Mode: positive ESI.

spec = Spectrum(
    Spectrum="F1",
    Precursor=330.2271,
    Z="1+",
    msms={130.0860: (100.00, "C6H12NO2+"), 330.2289: (33.86, "precursor"), 84.0805: (33.59, "C5H10N+"), 112.0755: (26.12, "C6H10NO+"), 295.0952: 15.91, 267.1007: 9.79, 101.0597: (7.39, "C5H9O2+"), 162.0549: (4.86, "C9H8NO2+"), 86.0968: (4.52, "C5H12N+"), 312.2179: 4.40, 328.3698: 4.28, 54.9390: 3.31}
)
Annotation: Likely formula C17H31NO5 ([M+H]+, ion C17H32NO5+). Estimated probability 0.78. RT 3.4 min.

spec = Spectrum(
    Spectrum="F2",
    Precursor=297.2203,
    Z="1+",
    msms={297.2205: (100.00, "precursor"), 133.1013: (24.80, "C10H13+"), 95.0855: (15.30, "C7H11+"), 81.0701: (15.19, "C6H9+"), 279.2093: (7.21, "C21H27+ (H2O lost)"), 67.0547: (7.00, "C5H7+"), 105.0696: (6.95, "C8H9+"), 145.1008: (6.74, "C11H13+"), 159.1168: (6.41, "C12H15+"), 135.1167: (6.04, "C10H15+"), 107.0855: (5.99, "C8H11+"), 93.0700: (5.84, "C7H9+"), 119.0850: (5.78, "C9H11+"), 143.0860: (5.38, "C11H11+")}
)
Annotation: Ion formula probably C21H29O+. Estimated probability 0.77. RT 5.4 min.
Ranked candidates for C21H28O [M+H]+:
- C#CC1(O)CCC2C3CC=C4C=CCCC4C3CCC21CC 0.10
- not listed 0.90

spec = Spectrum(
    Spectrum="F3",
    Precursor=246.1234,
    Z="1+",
    msms={228.1130: (100.00, "C13H14N3O+ (H2O lost)"), 246.1247: (29.49, "precursor"), 227.0584: 24.16, 202.1336: (14.06, "C12H16N3+ (CO2 lost)"), 84.0807: (5.58, "C5H10N+"), 86.0963: (5.07, "C5H12N+"), 228.1352: 4.93, 135.0920: (4.43, "C8H11N2+"), 171.0325: 4.28, 109.1014: 3.92, 153.1022: 3.77}
)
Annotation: Likely formula C13H15N3O2 ([M+H]+, ion C13H16N3O2+). Estimated probability 0.75. RT 3.2 min.

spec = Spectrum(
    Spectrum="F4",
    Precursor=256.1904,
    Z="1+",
    msms={256.1899: (100.00, "precursor"), 238.1801: (19.76, "C14H24NO2+ (H2O lost)"), 220.1689: (10.40, "C14H22NO+ (2 H2O lost)"), 140.0672: 2.61, 84.0807: (1.70, "C5H10N+"), 84.9597: 1.63, 239.1834: 1.60, 82.0656: (1.49, "C5H8N+"), 127.9771: 1.28, 112.1330: 1.27, 96.0801: (1.23, "C6H10N+"), 69.0332: (1.08, "C4H5O+"), 57.9098: 1.07}
)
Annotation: Likely formula C14H25NO3 ([M+H]+, ion C14H26NO3+). Estimated probability 0.86. RT 2.1 min.

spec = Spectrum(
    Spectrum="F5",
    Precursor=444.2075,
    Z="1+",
    msms={444.2068: (100.00, "precursor"), 60.0812: (16.39, "C3H10N+"), 84.0808: (9.32, "C5H10N+"), 69.0336: (8.34, "C4H5O+"), 85.0284: (7.85, "C4H5O2+"), 104.1069: (7.83, "C5H14NO+"), 282.1535: (7.26, "C11H24NO7+"), 81.0337: (6.37, "C5H5O+"), 97.0283: (4.25, "C5H5O2+"), 127.0387: (4.12, "C6H7O3+"), 169.0499: (3.99, "C8H9O4+"), 102.0912: (3.32, "C5H12NO+"), 326.7149: 2.61, 90.0911: (2.37, "C4H12NO+")}
)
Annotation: Ion formula C17H34NO12+; adduct and structure open. Estimated probability 0.95. RT 0.3 min.

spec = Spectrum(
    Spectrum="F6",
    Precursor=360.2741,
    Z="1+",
    msms={60.0448: (100.00, "C2H6NO+"), 187.1332: (23.56, "C10H19O3+"), 173.1165: (17.44, "C9H17O3+"), 160.1333: (15.17, "C8H18NO2+"), 360.2715: (12.76, "precursor"), 142.1227: (5.68, "C8H16NO+"), 109.1009: (5.52, "C8H13+"), 155.1064: (5.51, "C9H15O2+"), 93.0699: 3.57, 107.0854: 3.49, 275.2707: 3.29}
)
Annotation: Ion formula C19H38NO5+; adduct and structure open. Estimated probability 0.97. RT 4.4 min.

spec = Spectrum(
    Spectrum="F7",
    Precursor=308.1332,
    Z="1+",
    msms={272.1123: (100.00, "C12H18NO6+ (2 H2O lost)"), 244.1175: (75.15, "C11H18NO5+ (CH2O2 + H2O lost)"), 262.1279: (50.00, "C11H20NO6+ (CH2O2 lost)"), 290.1230: (49.88, "C12H20NO7+ (H2O lost)"), 132.0840: 42.29, 84.0808: (41.33, "C5H10N+"), 164.1067: (36.96, "C10H14NO+"), 210.1122: (36.45, "C11H16NO3+ (CH6O5 lost)"), 86.0964: (33.64, "C5H12N+"), 164.0818: 33.35, 308.1320: (30.91, "precursor"), 122.0711: 21.02, 81.0336: (17.66, "C5H5O+"), 128.1068: (16.76, "C7H14NO+")}
)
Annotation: Likely formula C12H21NO8 ([M+H]+, ion C12H22NO8+). Likely class: Carboxylic acids and derivatives. Estimated probability 0.97. RT 0.4 min.
Ranked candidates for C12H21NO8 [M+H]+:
- CC(C)CC(NC(=O)C1OC(O)C(O)C(O)C1O)C(=O)O (in silico) 0.14
- CCC(C)C(NC(=O)C1OC(O)C(O)C(O)C1O)C(=O)O (in silico) 0.03
- not listed 0.83

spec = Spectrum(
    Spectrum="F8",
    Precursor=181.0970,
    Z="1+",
    msms={181.0968: (100.00, "precursor"), 163.0863: (34.03, "C9H11N2O+ (H2O lost)"), 135.0914: (23.49, "C8H11N2+ (CH2O2 lost)"), 80.0494: (8.93, "C5H6N+"), 136.0754: (6.37, "C8H10NO+ (CH3NO lost)"), 135.0815: 4.54, 164.0893: 4.36, 121.0641: (4.28, "C8H9O+ (CH4N2O lost)"), 70.0653: (4.21, "C4H8N+"), 101.0595: (3.87, "C5H9O2+ (C4H4N2 lost)"), 81.0338: (3.51, "C5H5O+"), 81.0697: (3.46, "C6H9+"), 58.0871: 3.10, 59.0893: 2.85}
)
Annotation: Ion formula C9H13N2O2+; adduct and structure open. Estimated probability 0.99. RT 2.1 min.

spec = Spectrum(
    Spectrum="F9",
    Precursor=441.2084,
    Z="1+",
    msms={441.2090: (100.00, "precursor"), 211.0937: (75.73, "C9H16NaO4+"), 209.1146: (29.00, "C10H18NaO3+"), 177.0537: (12.27, "C10H9O3+"), 95.0854: (8.70, "C7H11+"), 276.8521: 7.49, 81.0700: (6.78, "C6H9+"), 159.1166: (6.78, "C12H15+"), 133.0314: 6.34, 159.1032: 5.78, 121.1014: (5.66, "C9H13+"), 54.0457: 5.26}
)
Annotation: Likely formula C20H34O9 ([M+Na]+, ion C20H34NaO9+). Estimated probability 0.90. RT 4.3 min.

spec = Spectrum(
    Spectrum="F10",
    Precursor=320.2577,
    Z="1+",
    msms={320.2578: (100.00, "precursor"), 220.2057: (33.23, "C15H26N+"), 165.0908: (5.78, "C10H13O2+"), 210.1981: 2.69, 241.7896: 2.52, 133.1008: (2.50, "C10H13+"), 109.1011: (2.50, "C8H13+"), 81.0697: (2.32, "C6H9+"), 94.1243: 2.13}
)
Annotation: Likely formula C20H33NO2 ([M+H]+, ion C20H34NO2+). Estimated probability 0.78. RT 4.9 min.
Ranked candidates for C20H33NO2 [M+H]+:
- CC=C(C)C(=O)OC1CC2CCCC3CCCC(C)(C1CC)N32 (in silico) 0.20
- not listed 0.80

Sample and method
Source: Mus musculus
Instrument: Q Exactive
Preparation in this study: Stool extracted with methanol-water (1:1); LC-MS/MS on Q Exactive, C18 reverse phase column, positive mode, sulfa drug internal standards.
Latitude and longitude as deposited: 42.06 N, 87.67 W
Method: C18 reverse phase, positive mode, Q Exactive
Extract: methanol-water (1:1)
Strain: C57BL/6N
Time: pre sleep deprivation
Material: stool
Sleep: ad libitum
Treatment: BBS (control)
Data set: ONR Primary - Stool
Keywords: sleep, GNPS, ONR, Stool, Metabolomics
Repository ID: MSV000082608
